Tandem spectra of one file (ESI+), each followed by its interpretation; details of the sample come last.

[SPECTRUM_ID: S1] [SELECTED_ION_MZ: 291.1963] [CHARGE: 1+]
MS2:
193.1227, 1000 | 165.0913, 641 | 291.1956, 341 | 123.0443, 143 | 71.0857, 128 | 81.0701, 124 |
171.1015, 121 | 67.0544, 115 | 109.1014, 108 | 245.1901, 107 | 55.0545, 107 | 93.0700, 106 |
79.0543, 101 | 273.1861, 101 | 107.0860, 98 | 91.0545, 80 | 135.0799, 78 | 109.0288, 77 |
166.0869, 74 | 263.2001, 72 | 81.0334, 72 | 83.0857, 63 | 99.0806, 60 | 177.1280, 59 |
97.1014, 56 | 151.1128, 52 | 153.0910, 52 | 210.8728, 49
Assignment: Ion formula C18H27O3+; adduct and structure open. RT = 7.3 min.
Peaks: 291.1956: C18H27O3+ (precursor) | 273.1861: C18H25O2+ (loss of H2O) | 263.2001: C17H27O2+ (loss of CO) | 245.1901: C17H25O+ (loss of CH2O2) | 193.1227: C12H17O2+ (loss of C6H10O) | 177.1280: C12H17O+ | 171.1015: C9H15O3+ | 165.0913: C10H13O2+ | 153.0910: C9H13O2+ | 151.1128: C10H15O+ | 135.0799: C9H11O+ | 123.0443: C7H7O2+ | 109.1014: C8H13+ | 109.0288: C6H5O2+ | 107.0860: C8H11+ | 99.0806: C6H11O+ | 97.1014: C7H13+ | 93.0700: C7H9+ | 91.0545: C7H7+ | 83.0857: C6H11+ | 81.0701: C6H9+ | 81.0334: C5H5O+ | 79.0543: C6H7+ | 71.0857: C5H11+ | 67.0544: C5H7+ | 55.0545: C4H7+

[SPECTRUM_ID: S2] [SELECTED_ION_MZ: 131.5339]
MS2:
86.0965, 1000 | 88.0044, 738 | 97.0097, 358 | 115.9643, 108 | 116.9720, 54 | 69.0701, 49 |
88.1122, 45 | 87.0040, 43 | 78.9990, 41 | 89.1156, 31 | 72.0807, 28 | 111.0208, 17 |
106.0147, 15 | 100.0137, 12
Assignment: Unassigned. RT = 7.6 min

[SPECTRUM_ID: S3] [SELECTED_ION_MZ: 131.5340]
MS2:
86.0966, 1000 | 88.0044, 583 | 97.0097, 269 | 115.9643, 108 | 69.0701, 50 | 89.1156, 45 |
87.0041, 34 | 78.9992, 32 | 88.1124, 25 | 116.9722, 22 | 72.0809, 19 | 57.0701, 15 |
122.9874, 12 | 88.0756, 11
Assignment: No confident match or formula. RT = 7.9 min

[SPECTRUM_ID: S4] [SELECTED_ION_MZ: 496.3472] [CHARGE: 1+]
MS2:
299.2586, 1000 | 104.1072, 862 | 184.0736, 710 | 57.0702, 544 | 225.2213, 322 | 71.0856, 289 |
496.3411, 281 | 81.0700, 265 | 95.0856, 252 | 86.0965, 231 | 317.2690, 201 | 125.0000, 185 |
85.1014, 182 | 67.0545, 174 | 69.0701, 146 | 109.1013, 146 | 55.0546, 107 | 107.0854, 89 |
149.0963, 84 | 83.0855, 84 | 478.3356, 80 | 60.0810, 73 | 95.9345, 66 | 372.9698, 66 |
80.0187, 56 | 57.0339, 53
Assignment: C28H50NO4S+ fits the precursor and fragments; [M+H]+ of C28H49NO4S. Structure not assigned. RT = 7.9 min.
Peaks: 496.3411: C28H50NO4S+ (precursor) | 478.3356: C28H48NO3S+ (loss of H2O) | 317.2690: C18H37O4+ | 299.2586: C18H35O3+ | 225.2213: C15H29O+ | 184.0736: C9H12O4+• | 149.0963: C10H13O+ | 109.1013: C8H13+ | 107.0854: C8H11+ | 104.1072: C5H14NO+ | 95.0856: C7H11+ | 86.0965: C5H12N+ | 85.1014: C6H13+ | 83.0855: C6H11+ | 81.0700: C6H9+ | 71.0856: C5H11+ | 69.0701: C5H9+ | 67.0545: C5H7+ | 60.0810: C3H10N+ | 57.0702: C4H9+ | 57.0339: C3H5O+ | 55.0546: C4H7+

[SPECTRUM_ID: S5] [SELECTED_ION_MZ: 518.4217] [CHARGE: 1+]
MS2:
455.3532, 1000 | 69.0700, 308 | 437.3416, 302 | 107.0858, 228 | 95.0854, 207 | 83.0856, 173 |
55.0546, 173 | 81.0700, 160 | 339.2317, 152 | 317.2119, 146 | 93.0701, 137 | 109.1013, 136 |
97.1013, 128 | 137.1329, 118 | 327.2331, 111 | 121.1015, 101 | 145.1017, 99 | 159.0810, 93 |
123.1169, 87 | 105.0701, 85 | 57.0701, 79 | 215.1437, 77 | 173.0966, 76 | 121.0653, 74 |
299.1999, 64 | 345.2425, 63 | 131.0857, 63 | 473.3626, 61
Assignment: Tentative composition C32H56NO4+. RT = 8.3 min.
Peaks: 473.3626: C30H49O4+ (loss of C2H7N) | 455.3532: C30H47O3+ (loss of C2H9NO) | 437.3416: C30H45O2+ (loss of C2H11NO2) | 345.2425: C22H33O3+ | 317.2119: C20H29O3+ | 215.1437: C15H19O+ | 173.0966: C12H13O+ | 159.0810: C11H11O+ | 145.1017: C11H13+ | 137.1329: C10H17+ | 131.0857: C10H11+ | 123.1169: C9H15+ | 121.1015: C9H13+ | 121.0653: C8H9O+ | 109.1013: C8H13+ | 107.0858: C8H11+ | 105.0701: C8H9+ | 97.1013: C7H13+ | 95.0854: C7H11+ | 93.0701: C7H9+ | 83.0856: C6H11+ | 81.0700: C6H9+ | 69.0700: C5H9+ | 57.0701: C4H9+ | 55.0546: C4H7+

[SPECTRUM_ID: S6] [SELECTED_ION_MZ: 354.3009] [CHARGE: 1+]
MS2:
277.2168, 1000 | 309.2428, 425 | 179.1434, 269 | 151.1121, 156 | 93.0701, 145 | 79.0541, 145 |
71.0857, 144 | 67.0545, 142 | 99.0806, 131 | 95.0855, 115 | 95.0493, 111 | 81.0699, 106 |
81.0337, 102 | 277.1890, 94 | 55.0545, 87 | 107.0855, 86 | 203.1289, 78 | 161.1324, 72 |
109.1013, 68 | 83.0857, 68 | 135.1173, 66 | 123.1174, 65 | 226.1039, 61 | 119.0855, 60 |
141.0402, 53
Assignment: Ion formula C21H40NO3+; adduct and structure open. RT = 8.4 min.
Peaks: 309.2428: C19H33O3+ (loss of C2H7N) | 277.2168: C18H29O2+ (loss of C3H11NO) | 179.1434: C12H19O+ | 161.1324: C12H17+ | 151.1121: C10H15O+ | 135.1173: C10H15+ | 123.1174: C9H15+ | 119.0855: C9H11+ | 109.1013: C8H13+ | 107.0855: C8H11+ | 99.0806: C6H11O+ | 95.0855: C7H11+ | 95.0493: C6H7O+ | 93.0701: C7H9+ | 83.0857: C6H11+ | 81.0699: C6H9+ | 81.0337: C5H5O+ | 79.0541: C6H7+ | 71.0857: C5H11+ | 67.0545: C5H7+ | 55.0545: C4H7+

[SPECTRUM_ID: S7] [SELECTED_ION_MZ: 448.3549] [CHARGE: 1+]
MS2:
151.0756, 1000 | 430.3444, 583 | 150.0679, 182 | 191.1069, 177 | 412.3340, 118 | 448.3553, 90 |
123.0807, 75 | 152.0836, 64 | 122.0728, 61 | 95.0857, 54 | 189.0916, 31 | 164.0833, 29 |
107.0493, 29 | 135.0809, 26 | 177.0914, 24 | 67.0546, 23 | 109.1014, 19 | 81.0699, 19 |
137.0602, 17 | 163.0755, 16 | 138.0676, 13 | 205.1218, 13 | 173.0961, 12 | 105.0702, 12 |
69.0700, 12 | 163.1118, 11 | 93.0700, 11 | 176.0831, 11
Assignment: Ion C26H46N3O3+; neutral C26H45N3O3, RDBE 6; structure open. RT = 8.4 min.
Peaks: 448.3553: C26H46N3O3+ (precursor) | 430.3444: C26H44N3O2+ (loss of H2O) | 412.3340: C26H42N3O+ (loss of 2 H2O) | 191.1069: C12H15O2+ | 151.0756: C9H11O2+ | 150.0679: C9H10O2+• | 123.0807: C8H11O+ | 95.0857: C7H11+

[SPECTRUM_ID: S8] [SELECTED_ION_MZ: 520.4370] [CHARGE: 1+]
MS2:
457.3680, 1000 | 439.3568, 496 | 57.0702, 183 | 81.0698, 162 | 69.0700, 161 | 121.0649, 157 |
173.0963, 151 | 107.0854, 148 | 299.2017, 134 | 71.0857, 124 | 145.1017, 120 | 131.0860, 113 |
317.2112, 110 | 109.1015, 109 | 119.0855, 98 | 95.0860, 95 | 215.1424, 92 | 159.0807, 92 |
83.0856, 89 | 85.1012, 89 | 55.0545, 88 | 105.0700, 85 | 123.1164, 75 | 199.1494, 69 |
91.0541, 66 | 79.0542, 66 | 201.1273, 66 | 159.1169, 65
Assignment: C32H58NO4+; most likely C32H54O4 as [M+NH4]+. No structure assigned. RT = 8.6 min.
Chance of each structure for C32H54O4 [M+NH4]+: diethyl 3,5-didecylbenzene-1,2-dicarboxylate, CCCCCCCCCCc1cc(CCCCCCCCCC)c(C(=O)OCC)c(C(=O)OCC)c1, p=0.14 | something else, p=0.86
Peaks: 457.3680: C30H49O3+ (loss of C2H9NO) | 439.3568: C30H47O2+ (loss of C2H11NO2) | 215.1424: C15H19O+ | 201.1273: C14H17O+ | 199.1494: C15H19+ | 173.0963: C12H13O+ | 159.1169: C12H15+ | 159.0807: C11H11O+ | 145.1017: C11H13+ | 131.0860: C10H11+ | 123.1164: C9H15+ | 121.0649: C8H9O+ | 119.0855: C9H11+ | 109.1015: C8H13+ | 107.0854: C8H11+ | 105.0700: C8H9+ | 95.0860: C7H11+ | 91.0541: C7H7+ | 85.1012: C6H13+ | 83.0856: C6H11+ | 81.0698: C6H9+ | 79.0542: C6H7+ | 71.0857: C5H11+ | 69.0700: C5H9+ | 57.0702: C4H9+ | 55.0545: C4H7+

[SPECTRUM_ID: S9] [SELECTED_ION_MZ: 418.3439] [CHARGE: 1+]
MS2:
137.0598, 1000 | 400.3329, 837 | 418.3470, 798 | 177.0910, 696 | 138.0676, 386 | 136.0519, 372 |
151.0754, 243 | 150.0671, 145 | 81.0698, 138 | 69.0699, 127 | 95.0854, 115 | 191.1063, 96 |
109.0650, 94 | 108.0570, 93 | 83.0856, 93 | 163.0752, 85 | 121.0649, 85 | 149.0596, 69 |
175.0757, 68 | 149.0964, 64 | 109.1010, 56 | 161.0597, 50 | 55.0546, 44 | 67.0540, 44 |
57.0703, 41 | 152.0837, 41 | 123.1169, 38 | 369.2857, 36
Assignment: Unassigned. RT = 9.0 min

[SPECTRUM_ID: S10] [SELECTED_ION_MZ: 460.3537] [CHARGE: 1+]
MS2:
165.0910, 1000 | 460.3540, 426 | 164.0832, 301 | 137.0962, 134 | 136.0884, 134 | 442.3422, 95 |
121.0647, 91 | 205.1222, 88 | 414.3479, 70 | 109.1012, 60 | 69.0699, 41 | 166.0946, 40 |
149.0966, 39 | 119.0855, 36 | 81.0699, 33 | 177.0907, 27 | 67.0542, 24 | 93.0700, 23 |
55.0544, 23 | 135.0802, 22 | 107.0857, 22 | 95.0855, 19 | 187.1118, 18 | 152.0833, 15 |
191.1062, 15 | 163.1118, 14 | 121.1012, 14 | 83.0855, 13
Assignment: C27H46N3O3+ fits the precursor and fragments; [M+H]+ of C27H45N3O3. Structure not assigned. RT = 9.1 min.
Peaks: 460.3540: C27H46N3O3+ (precursor) | 442.3422: C27H44N3O2+ (loss of H2O) | 414.3479: C26H44N3O+ (loss of CH2O2) | 205.1222: C13H17O2+ | 165.0910: C10H13O2+ | 164.0832: C10H12O2+• | 137.0962: C9H13O+ | 136.0884: C9H12O+• | 121.0647: C8H9O+ | 109.1012: C8H13+ | 69.0699: C5H9+

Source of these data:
Species: Mus musculus
Acquired on: Q Exactive
Study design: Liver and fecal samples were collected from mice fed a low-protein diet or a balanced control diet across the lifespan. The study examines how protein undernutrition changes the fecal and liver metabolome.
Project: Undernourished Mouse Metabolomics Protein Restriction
